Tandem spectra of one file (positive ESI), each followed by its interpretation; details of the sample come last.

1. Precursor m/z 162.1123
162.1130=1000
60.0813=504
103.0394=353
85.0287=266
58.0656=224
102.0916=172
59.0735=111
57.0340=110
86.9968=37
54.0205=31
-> The ion is C7H16NO3+. Class: Organonitrogen compounds. Eluted at 12.5 min. Collision energy 53.
Peak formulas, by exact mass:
- 57.0340: C3H5O+
- 58.0656: C3H8N+
- 60.0813: C3H10N+
- 85.0287: C4H5O2+ (loss of C3H11NO)
- 102.0916: C5H12NO+ (loss of C2H4O2)
- 103.0394: C4H7O3+ (loss of C3H9N)
- 162.1130: C7H16NO3+ (precursor)

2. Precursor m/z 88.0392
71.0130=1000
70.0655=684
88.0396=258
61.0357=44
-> The ion is C3H6NO2+. Eluted at 12.5 min. Collision energy 53.
Peak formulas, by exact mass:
- 71.0130: C3H3O2+ (loss of NH3)
- 88.0396: C3H6NO2+ (precursor)

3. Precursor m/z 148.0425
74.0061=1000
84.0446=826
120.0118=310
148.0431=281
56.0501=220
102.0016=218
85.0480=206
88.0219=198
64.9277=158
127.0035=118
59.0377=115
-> The ion is C5H10NO2S+. Eluted at 12.5 min. Collision energy 53.
Peak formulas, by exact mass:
- 56.0501: C3H6N+ (loss of C2H4O2S)
- 74.0061: C2H4NS+ (loss of C3H6O2)
- 84.0446: C4H6NO+ (loss of CH4OS)
- 88.0219: C3H6NS+ (loss of C2H4O2)
- 102.0016: C3H4NOS+ (loss of C2H6O)
- 120.0118: C3H6NO2S+ (loss of C2H4)
- 148.0431: C5H10NO2S+ (precursor)

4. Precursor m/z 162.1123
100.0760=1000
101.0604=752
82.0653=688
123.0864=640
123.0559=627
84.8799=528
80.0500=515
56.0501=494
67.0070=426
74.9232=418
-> The ion is C7H16NO3+. Eluted at 12.5 min. Collision energy 53.
Peak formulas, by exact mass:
- 56.0501: C3H6N+
- 80.0500: C5H6N+ (loss of C2H10O3)
- 82.0653: C5H8N+ (loss of C2H8O3)
- 100.0760: C5H10NO+ (loss of C2H6O2)
- 101.0604: C5H9O2+ (loss of C2H7NO)

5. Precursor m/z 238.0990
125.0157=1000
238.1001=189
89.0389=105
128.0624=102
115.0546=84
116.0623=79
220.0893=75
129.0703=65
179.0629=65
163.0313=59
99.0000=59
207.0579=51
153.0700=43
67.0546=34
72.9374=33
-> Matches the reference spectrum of Ketamine. Formula C13H16ClNO, ion [M+H]+, structure CNC1(c2ccccc2Cl)CCCCC1=O. (Benzene and substituted derivatives). Eluted at 12.6 min. Collision energy 53.
Peak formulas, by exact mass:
- 67.0546: C5H7+
- 89.0389: C7H5+
- 99.0000: C5H4Cl+
- 115.0546: C9H7+
- 125.0157: C7H6Cl+ chlorobenzyl
- 128.0624: C10H8+•
- 129.0703: C10H9+
- 163.0313: C10H8Cl+ (loss of C3H9NO)
- 238.1001: C13H17ClNO+ (precursor)

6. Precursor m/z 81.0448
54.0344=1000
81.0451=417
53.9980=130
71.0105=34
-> The ion is C4H5N2+. Eluted at 12.6 min. Collision energy 53.
Possible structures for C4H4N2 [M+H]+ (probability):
- Pyrimidine, c1cncnc1 (0.16)
- Pyrazine, c1cnccn1 (0.10)
- not listed (0.74)
Peak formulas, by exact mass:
- 54.0344: C3H4N+ (loss of HCN)
- 81.0451: C4H5N2+ (precursor)

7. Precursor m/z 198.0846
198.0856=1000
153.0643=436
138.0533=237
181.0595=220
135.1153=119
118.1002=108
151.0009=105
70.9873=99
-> C6H13N3NaO3+; most likely C6H13N3O3 as [M+Na]+. No structure assigned. Class: Carboxylic acids and derivatives. Eluted at 12.7 min. Collision energy 53.
Possible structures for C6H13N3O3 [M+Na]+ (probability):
- Citrulline, NC(=O)NCCCC(N)C(=O)O (0.27)
- not listed (0.73)
Peak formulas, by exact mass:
- 138.0533: C5H9NNaO2+ (loss of CH4N2O)
- 153.0643: C5H10N2NaO2+ (loss of CH3NO)
- 181.0595: C6H10N2NaO3+ (loss of NH3)
- 198.0856: C6H13N3NaO3+ (precursor)

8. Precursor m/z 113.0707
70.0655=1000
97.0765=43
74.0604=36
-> The ion is C5H9N2O+. Eluted at 12.8 min. Collision energy 53.
Peak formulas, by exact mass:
- 70.0655: C4H8N+ (loss of HNCO)

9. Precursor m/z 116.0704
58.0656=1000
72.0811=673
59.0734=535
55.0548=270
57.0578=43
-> The ion is C5H10NO2+. Eluted at 12.8 min. Collision energy 53.
Possible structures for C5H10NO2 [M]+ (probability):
- C[N+](C)(C)C(=O)C=O (in silico) (0.13)
- C[N+]1(C)CC1C(=O)O (in silico) (0.05)
- C[N+](C)(C)C1OC1=O (in silico) (0.04)
- 3,3-dimethyl-1,3-oxazolidin-3-ium-2-one, C[N+]1(C)CCOC1=O (0.04)
- not listed (0.74)
Peak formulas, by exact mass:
- 55.0548: C4H7+ (loss of CH3NO2)
- 58.0656: C3H8N+ (loss of C2H2O2)
- 72.0811: C4H10N+ (loss of CO2)

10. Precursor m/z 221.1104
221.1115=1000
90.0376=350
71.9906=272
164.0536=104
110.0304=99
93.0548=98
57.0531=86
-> Xylazine, Cc1cccc(C)c1NC1=NCCCS1 or a close isomer (C12H16N2S, [M+H]+). Class: Benzene and substituted derivatives. Eluted at 12.9 min. Collision energy 53.
Possible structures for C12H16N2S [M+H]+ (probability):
- Xylazine, Cc1cccc(C)c1NC1=NCCCS1 (0.45)
- not listed (0.55)
Peak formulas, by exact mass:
- 71.9906: C2H2NS+
- 90.0376: C3H8NS+
- 164.0536: C9H10NS+ (loss of C3H7N)
- 221.1115: C12H17N2S+ (precursor)

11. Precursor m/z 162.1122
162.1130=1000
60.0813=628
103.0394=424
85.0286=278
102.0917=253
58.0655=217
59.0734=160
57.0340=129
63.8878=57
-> The ion is C7H16NO3+. Class: Organonitrogen compounds. Eluted at 12.9 min. Collision energy 53.
Peak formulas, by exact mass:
- 57.0340: C3H5O+
- 58.0655: C3H8N+
- 60.0813: C3H10N+
- 85.0286: C4H5O2+ (loss of C3H11NO)
- 102.0917: C5H12NO+ (loss of C2H4O2)
- 103.0394: C4H7O3+ (loss of C3H9N)
- 162.1130: C7H16NO3+ (precursor)

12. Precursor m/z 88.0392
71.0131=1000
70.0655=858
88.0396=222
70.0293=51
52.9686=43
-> The ion is C3H6NO2+. Eluted at 12.9 min. Collision energy 53.
Peak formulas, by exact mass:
- 70.0293: C3H4NO+ (loss of H2O)
- 71.0131: C3H3O2+ (loss of NH3)
- 88.0396: C3H6NO2+ (precursor)

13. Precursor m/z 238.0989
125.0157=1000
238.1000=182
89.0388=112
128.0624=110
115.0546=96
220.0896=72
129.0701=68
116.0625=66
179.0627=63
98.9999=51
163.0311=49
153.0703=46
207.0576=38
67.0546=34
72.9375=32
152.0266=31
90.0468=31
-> [M+H]+, C13H16ClNO, CNC1(c2ccccc2Cl)CCCCC1=O, Ketamine [level 2]. Compound class: Benzenoids / Benzene and substituted derivatives. Eluted at 13.0 min. Collision energy 53.
Peak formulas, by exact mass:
- 67.0546: C5H7+
- 89.0388: C7H5+
- 98.9999: C5H4Cl+
- 115.0546: C9H7+
- 125.0157: C7H6Cl+ chlorobenzyl
- 128.0624: C10H8+•
- 129.0701: C10H9+
- 152.0266: C8H7ClN+ (loss of C5H10O)
- 163.0311: C10H8Cl+ (loss of C3H9NO)
- 238.1000: C13H17ClNO+ (precursor)

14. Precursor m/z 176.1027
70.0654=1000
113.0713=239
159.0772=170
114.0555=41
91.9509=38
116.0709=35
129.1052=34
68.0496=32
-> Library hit: Citrulline; C6H13N3O3; [M+H]+; C(CCC(N)C(=O)O)NC(=N)O. Compound class: Organic acids and derivatives / Carboxylic acids and derivatives. Eluted at 13.0 min. Collision energy 53.
Peak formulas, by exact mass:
- 68.0496: C4H6N+
- 70.0654: C4H8N+
- 113.0713: C5H9N2O+ (loss of CH5NO2)
- 114.0555: C5H8NO2+ (loss of CH6N2O)
- 116.0709: C5H10NO2+ (loss of CH4N2O)
- 159.0772: C6H11N2O3+ (loss of NH3)

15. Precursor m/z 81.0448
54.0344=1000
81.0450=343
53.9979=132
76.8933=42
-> The ion is C4H5N2+. Eluted at 13.0 min. Collision energy 53.
Possible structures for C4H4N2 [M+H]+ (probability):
- Pyrimidine, c1cncnc1 (0.07)
- Pyrazine, c1cnccn1 (0.07)
- not listed (0.86)
Peak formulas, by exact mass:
- 54.0344: C3H4N+ (loss of HCN)
- 81.0450: C4H5N2+ (precursor)

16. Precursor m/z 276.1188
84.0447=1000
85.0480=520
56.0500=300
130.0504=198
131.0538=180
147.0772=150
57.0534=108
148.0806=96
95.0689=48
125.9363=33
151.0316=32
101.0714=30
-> C10H18N3O6+; most likely C10H17N3O6 as [M+H]+. No structure assigned. Class: Carboxylic acids and derivatives. Eluted at 13.0 min. Collision energy 53.
Possible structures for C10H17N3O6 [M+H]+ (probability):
- gamma-Glutamylglutamine, NC(=O)CCC(NC(=O)CCC(N)C(=O)O)C(=O)O (0.30)
- Gln-Glu, NC(=O)CCC(N)C(=O)NC(CCC(=O)O)C(=O)O (0.07)
- GEQ dipeptide, NC(CCC(=O)NC(=O)CCC(N)C(=O)O)C(=O)O (0.03)
- not listed (0.60)
Peak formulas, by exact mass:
- 56.0500: C3H6N+
- 84.0447: C4H6NO+
- 130.0504: C5H8NO3+
- 147.0772: C5H11N2O3+

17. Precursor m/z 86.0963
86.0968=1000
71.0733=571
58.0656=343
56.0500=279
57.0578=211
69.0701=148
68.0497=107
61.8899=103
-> The ion is C5H12N+. Eluted at 13.0 min. Collision energy 53.
Peak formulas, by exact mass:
- 56.0500: C3H6N+ (loss of C2H6)
- 58.0656: C3H8N+ (loss of C2H4)
- 69.0701: C5H9+ (loss of NH3)
- 86.0968: C5H12N+ (precursor)

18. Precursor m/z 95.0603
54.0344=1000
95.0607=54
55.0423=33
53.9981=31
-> The ion is C5H7N2+. Eluted at 13.3 min. Collision energy 53.
Peak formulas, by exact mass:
- 54.0344: C3H4N+ (loss of C2H3N)
- 95.0607: C5H7N2+ (precursor)

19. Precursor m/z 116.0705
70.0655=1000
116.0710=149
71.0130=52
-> The ion is C5H10NO2+. Class: Carboxylic acids and derivatives. May be an in-source fragment. Eluted at 13.3 min. Collision energy 53.
Peak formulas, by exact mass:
- 70.0655: C4H8N+ (loss of CH2O2)
- 71.0130: C3H3O2+ (loss of C2H7N)
- 116.0710: C5H10NO2+ (precursor)

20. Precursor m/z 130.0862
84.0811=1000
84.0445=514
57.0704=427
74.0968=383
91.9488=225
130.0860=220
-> C6H12NO2+; most likely C6H11NO2 as [M+H]+. No structure assigned. Eluted at 13.3 min. Collision energy 53.
Possible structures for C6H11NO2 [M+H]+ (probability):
- Pipecolic acid, O=C(O)C1CCCCN1 (0.20)
- cycloleucine, NC1(C(=O)O)CCCC1 (0.04)
- 2-imino-3-methylpentanoic acid, CCC(C)C(=N)C(=O)O (0.04)
- N-(2-methylpropyl)-2-oxoacetamide, CC(C)CNC(=O)C=O (0.03)
- not listed (0.69)
Peak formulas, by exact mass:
- 57.0704: C4H9+ (loss of C2H3NO2)
- 74.0968: C4H12N+ (loss of C2O2)
- 84.0445: C4H6NO+ (loss of C2H6O)
- 84.0811: C5H10N+ (loss of CH2O2)
- 130.0860: C6H12NO2+ (precursor)

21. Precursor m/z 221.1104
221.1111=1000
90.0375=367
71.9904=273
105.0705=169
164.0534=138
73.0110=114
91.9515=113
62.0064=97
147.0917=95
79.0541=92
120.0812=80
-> Tentative: Xylazine (C12H16N2S, [M+H]+), Cc1cccc(C)c1NC1=NCCCS1, or a close isomer. Class: Benzenoids / Benzene and substituted derivatives. Eluted at 13.3 min. Collision energy 53.
Peak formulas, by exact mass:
- 62.0064: CH4NS+
- 71.9904: C2H2NS+
- 73.0110: C3H5S+
- 90.0375: C3H8NS+
- 105.0705: C8H9+
- 120.0812: C8H10N+
- 147.0917: C9H11N2+ (loss of C3H6S)
- 164.0534: C9H10NS+ (loss of C3H7N)
- 221.1111: C12H17N2S+ (precursor)

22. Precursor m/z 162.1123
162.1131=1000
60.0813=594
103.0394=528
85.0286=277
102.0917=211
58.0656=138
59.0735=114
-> The ion is C7H16NO3+. Class: Organonitrogen compounds. Eluted at 13.3 min. Collision energy 53.
Peak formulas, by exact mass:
- 58.0656: C3H8N+
- 60.0813: C3H10N+
- 85.0286: C4H5O2+ (loss of C3H11NO)
- 102.0917: C5H12NO+ (loss of C2H4O2)
- 103.0394: C4H7O3+ (loss of C3H9N)
- 162.1131: C7H16NO3+ (precursor)

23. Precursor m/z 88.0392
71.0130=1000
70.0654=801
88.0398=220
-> The ion is C3H6NO2+. Eluted at 13.3 min. Collision energy 53.
Peak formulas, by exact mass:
- 71.0130: C3H3O2+ (loss of NH3)
- 88.0398: C3H6NO2+ (precursor)

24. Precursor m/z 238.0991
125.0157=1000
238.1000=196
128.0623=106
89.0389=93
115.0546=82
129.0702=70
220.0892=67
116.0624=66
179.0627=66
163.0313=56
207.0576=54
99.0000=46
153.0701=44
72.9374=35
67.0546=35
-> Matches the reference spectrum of Ketamine. Formula C13H16ClNO, ion [M+H]+, structure CNC1(c2ccccc2Cl)CCCCC1=O. Belongs to Benzene and substituted derivatives. Eluted at 13.4 min. Collision energy 53.
Peak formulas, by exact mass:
- 67.0546: C5H7+
- 89.0389: C7H5+
- 99.0000: C5H4Cl+
- 115.0546: C9H7+
- 125.0157: C7H6Cl+ chlorobenzyl
- 128.0623: C10H8+•
- 129.0702: C10H9+
- 163.0313: C10H8Cl+ (loss of C3H9NO)
- 238.1000: C13H17ClNO+ (precursor)

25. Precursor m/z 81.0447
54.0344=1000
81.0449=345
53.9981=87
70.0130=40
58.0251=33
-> The ion is C4H5N2+. Eluted at 13.4 min. Collision energy 53.
Possible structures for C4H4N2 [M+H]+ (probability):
- Pyrimidine, c1cncnc1 (0.07)
- Pyrazine, c1cnccn1 (0.07)
- not listed (0.86)
Peak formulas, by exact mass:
- 54.0344: C3H4N+ (loss of HCN)
- 81.0449: C4H5N2+ (precursor)

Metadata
Organism or sample type: Rattus norvegicus
Acquired on: Thermo Q Exactive Orbitrap
Sample: material: serum; health: control (group housed); treatment: fluoxetine; dose: 15 mg/kg/day; time: 3 weeks treatment; chromatography: HILIC; SeQuant ZIC-HILIC (150 x 2.1mm,5um)
Dataset: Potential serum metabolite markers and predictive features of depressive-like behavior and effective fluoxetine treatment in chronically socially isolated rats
